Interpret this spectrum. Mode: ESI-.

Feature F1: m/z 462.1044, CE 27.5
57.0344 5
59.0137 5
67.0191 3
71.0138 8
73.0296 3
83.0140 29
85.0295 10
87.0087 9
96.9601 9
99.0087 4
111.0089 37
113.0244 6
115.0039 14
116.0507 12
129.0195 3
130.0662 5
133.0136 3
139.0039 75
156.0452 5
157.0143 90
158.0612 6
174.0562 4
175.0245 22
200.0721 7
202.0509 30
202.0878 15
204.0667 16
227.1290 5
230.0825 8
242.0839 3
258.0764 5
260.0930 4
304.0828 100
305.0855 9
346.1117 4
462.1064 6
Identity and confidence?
Formula only (level 4): C21H21NO11, [M-H]-.
Peak formulas, by exact mass: 57.0344: C3H5O- | 59.0137: C2H3O2- | 71.0138: C3H3O2- | 83.0140: C4H3O2- | 85.0295: C4H5O2- | 87.0087: C3H3O3- | 111.0089: C5H3O3- | 113.0244: C5H5O3- | 115.0039: C4H3O4- | 116.0507: C8H6N- | 130.0662: C9H8N- | 156.0452: C10H6NO- | 157.0143: C6H5O5- | 158.0612: C10H8NO- | 174.0562: C10H8NO2- | 175.0245: C6H7O6- | 200.0721: C12H10NO2- | 202.0509: C11H8NO3- | 202.0878: C12H12NO2- | 204.0667: C11H10NO3- | 230.0825: C13H12NO3- | 304.0828: C15H14NO6- (loss of C6H6O5) | 462.1064: C21H20NO11- precursor

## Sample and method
Source given for the study: Raphanus sativus
MS platform: Q Exactive
Data set: Reference metabolome of Raphanus sativus, several tissues, redundant spectra removed
